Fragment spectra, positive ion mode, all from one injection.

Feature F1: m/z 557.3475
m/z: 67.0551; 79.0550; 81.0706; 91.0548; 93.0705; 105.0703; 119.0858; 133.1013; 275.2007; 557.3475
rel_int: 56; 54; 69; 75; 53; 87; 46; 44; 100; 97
assignment: C5H7+; C6H7+; C6H9+; C7H7+; C7H9+; C8H9+; C9H11+; C10H13+; C18H27O2+; precursor
Annotation?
Composition C33H49O7+; not identified further. (p = 0.97). Collision energy 27.5.

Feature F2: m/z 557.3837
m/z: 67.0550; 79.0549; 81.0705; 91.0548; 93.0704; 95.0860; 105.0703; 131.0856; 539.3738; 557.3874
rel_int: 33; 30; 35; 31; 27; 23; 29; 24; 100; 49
assignment: C5H7+; C6H7+; C6H9+; C7H7+; C7H9+; C7H11+; C8H9+; C10H11+; C34H51O5+ loss of H2O; precursor
What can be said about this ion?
Composition C34H53O6+; not identified further. (p = 1.00). Collision energy 27.5.

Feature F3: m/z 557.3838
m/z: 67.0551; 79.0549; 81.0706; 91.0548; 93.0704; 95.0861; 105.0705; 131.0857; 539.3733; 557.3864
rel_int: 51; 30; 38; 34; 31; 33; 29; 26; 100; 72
assignment: C5H7+; C6H7+; C6H9+; C7H7+; C7H9+; C7H11+; C8H9+; C10H11+; C34H51O5+ loss of H2O; precursor
Identity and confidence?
Composition C34H53O6+; not identified further. (p = 1.00). Collision energy 27.5.

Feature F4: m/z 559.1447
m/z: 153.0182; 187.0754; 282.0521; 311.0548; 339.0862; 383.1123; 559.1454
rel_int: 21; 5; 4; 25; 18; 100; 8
assignment: C7H5O4+; C12H11O2+; -; C17H11O6+; C19H15O6+; C21H19O7+ loss of C6H8O6; precursor
Identity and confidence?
C27H27O13+; most likely C27H26O13 as [M+H]+. No structure assigned. (p = 0.74). Collision energy 27.5.

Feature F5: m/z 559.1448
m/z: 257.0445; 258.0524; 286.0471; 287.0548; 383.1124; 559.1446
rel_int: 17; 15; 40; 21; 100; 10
assignment: C14H9O5+; C14H10O5+•; C15H10O6+•; C15H11O6+; C21H19O7+ loss of C6H8O6; precursor
What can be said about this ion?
C27H27O13+; most likely C27H26O13 as [M+H]+. No structure assigned. Likely class: Flavonoids. (p = 0.71). Collision energy 27.5.

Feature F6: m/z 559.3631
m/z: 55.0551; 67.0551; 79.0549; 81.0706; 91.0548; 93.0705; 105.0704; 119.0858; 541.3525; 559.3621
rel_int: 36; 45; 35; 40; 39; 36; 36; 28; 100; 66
assignment: C4H7+; C5H7+; C6H7+; C6H9+; C7H7+; C7H9+; C8H9+; C9H11+; C33H49O6+ loss of H2O; precursor
Annotation?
Composition C33H51O7+; not identified further. (p = 0.95). Collision energy 27.5.

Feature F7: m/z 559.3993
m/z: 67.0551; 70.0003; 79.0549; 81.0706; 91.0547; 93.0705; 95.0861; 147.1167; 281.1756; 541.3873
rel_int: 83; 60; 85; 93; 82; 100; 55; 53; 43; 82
assignment: C5H7+; -; C6H7+; C6H9+; C7H7+; C7H9+; C7H11+; C11H15+; C16H25O4+; -
Identity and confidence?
Tentative composition C34H55O6+. (p = 0.81). Collision energy 27.5.

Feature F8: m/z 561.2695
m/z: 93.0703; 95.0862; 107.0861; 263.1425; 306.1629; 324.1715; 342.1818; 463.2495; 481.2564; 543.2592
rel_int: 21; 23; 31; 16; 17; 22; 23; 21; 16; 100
assignment: C7H9+; C7H11+; C8H11+; -; C21H22O2+•; C21H24O3+•; -; C29H35O5+ loss of CH6O5; -; C30H39O9+ loss of H2O
Identity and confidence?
Composition C30H41O10+; not identified further. (p = 0.95). Collision energy 27.5.

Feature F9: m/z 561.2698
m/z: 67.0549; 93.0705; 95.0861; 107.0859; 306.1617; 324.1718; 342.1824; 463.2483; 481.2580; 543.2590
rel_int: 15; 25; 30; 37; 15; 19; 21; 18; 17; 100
assignment: C5H7+; C7H9+; C7H11+; C8H11+; C21H22O2+•; C21H24O3+•; C21H26O4+•; C29H35O5+ loss of CH6O5; C29H37O6+ loss of CH4O4; C30H39O9+ loss of H2O
Which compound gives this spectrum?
Composition C30H41O10+; not identified further. (p = 0.95). Collision energy 27.5.

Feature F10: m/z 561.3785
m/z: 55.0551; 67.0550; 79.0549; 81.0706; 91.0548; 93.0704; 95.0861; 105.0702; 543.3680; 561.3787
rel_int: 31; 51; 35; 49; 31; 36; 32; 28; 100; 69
assignment: C4H7+; C5H7+; C6H7+; C6H9+; C7H7+; C7H9+; C7H11+; C8H9+; C33H51O6+ loss of H2O; precursor
Identity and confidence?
Composition C33H53O7+; not identified further. (p = 0.93). Collision energy 27.5.

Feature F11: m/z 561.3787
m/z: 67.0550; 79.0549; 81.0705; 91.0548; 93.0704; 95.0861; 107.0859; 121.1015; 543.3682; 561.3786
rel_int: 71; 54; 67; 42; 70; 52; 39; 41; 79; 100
assignment: C5H7+; C6H7+; C6H9+; C7H7+; C7H9+; C7H11+; C8H11+; C9H13+; C33H51O6+ loss of H2O; precursor
Annotation?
Composition C33H53O7+; not identified further. (p = 0.96). Collision energy 27.5.

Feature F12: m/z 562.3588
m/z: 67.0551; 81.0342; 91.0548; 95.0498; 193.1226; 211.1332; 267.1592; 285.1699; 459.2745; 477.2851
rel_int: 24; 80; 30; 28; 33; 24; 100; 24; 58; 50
assignment: C5H7+; C5H5O+; C7H7+; C6H7O+; C12H17O2+; C12H19O3+; C15H23O4+; C15H25O5+; C27H39O6+ loss of CH13NO4; C27H41O7+ loss of CH11NO3
Which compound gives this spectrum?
C28H52NO10+; most likely C28H48O10 as [M+NH4]+. No structure assigned. (p = 0.98). Collision energy 27.5.

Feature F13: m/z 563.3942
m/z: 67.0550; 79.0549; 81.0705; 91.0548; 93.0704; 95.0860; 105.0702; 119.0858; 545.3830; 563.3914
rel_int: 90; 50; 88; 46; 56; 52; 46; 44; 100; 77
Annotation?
Unassigned. Collision energy 27.5.

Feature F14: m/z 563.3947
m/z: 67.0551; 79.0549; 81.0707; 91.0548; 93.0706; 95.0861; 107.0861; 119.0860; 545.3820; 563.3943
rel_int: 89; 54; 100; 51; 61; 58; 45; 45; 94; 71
assignment: C5H7+; C6H7+; C6H9+; C7H7+; C7H9+; C7H11+; C8H11+; C9H11+; -; precursor
What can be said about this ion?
Composition C33H55O7+; not identified further. (p = 0.96). Collision energy 27.5.

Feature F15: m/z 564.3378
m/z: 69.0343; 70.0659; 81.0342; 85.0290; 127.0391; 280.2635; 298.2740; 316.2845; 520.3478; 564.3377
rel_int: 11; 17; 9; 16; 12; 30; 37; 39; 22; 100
assignment: C4H5O+; C4H8N+; C5H5O+; C4H5O2+; C6H7O3+; C18H34NO+; C18H36NO2+; C18H38NO3+; C26H50NO9+ loss of CO2; precursor
What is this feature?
C27H50NO11+; most likely C27H49NO11 as [M+H]+. No structure assigned. (p = 0.98). Collision energy 27.5.

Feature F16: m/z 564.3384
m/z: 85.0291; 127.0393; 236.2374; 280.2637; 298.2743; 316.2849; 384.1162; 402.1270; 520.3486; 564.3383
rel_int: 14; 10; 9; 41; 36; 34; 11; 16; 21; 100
assignment: C4H5O2+; C6H7O3+; C16H30N+; C18H34NO+; C18H36NO2+; C18H38NO3+; -; -; C26H50NO9+ loss of CO2; precursor
Identity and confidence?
C27H50NO11+; most likely C27H49NO11 as [M+H]+. No structure assigned. (p = 0.97). Collision energy 27.5.

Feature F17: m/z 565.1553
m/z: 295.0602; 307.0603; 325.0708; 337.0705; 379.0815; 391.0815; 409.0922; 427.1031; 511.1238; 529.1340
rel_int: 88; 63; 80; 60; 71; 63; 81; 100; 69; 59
assignment: C17H11O5+; C18H11O5+; C18H13O6+; C19H13O6+; -; -; -; C22H19O9+ loss of C4H10O5; C26H23O11+ loss of 3 H2O; C26H25O12+ loss of 2 H2O
What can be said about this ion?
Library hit: Isoschaftoside; C26H28O14; [M+H]+; O=c1cc(-c2ccc(O)cc2)oc2c(C3OC(CO)C(O)C(O)C3O)c(O)c(C3OCC(O)C(O)C3O)c(O)c12. Could also be Schaftoside (O=c1cc(-c2ccc(O)cc2)oc2c(C3OCC(O)C(O)C3O)c(O)c(C3OC(CO)C(O)C(O)C3O)c(O)c12). Belongs to Flavonoids. Collision energy 27.5.

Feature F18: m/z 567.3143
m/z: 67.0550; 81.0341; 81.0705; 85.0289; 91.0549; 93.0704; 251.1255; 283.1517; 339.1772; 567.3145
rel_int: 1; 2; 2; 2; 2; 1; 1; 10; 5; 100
assignment: C5H7+; C5H5O+; C6H9+; C4H5O2+; C7H7+; C7H9+; C12H20NaO4+; C13H24NaO5+; -; precursor
Annotation?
C28H48NaO10+; most likely C28H48O10 as [M+Na]+. No structure assigned. (p = 0.94). Collision energy 27.5.

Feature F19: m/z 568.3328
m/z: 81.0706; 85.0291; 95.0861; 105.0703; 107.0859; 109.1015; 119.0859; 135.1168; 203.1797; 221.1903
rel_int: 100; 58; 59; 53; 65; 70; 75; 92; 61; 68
assignment: C6H9+; C4H5O2+; C7H11+; C8H9+; C8H11+; C8H13+; C9H11+; C10H15+; C15H23+; C15H25O+
Best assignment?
C26H50NO12+; most likely C26H46O12 as [M+NH4]+. No structure assigned. (p = 0.96). Collision energy 27.5.

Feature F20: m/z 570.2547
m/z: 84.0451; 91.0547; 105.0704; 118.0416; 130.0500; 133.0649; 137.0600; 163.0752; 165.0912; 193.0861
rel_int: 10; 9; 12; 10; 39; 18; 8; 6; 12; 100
assignment: -; C7H7+; C8H9+; C8H6O+•; -; C9H9O+; C8H9O2+; C10H11O2+; C10H13O2+; C11H13O3+
Best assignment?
Composition C27H40NO12+; not identified further. (p = 1.00). Collision energy 27.5.

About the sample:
Organism listed for the study: Causonis japonica
Instrument: Q Exactive
Data set: Reference metabolome of Causonis japonica, several tissues, redundant spectra removed
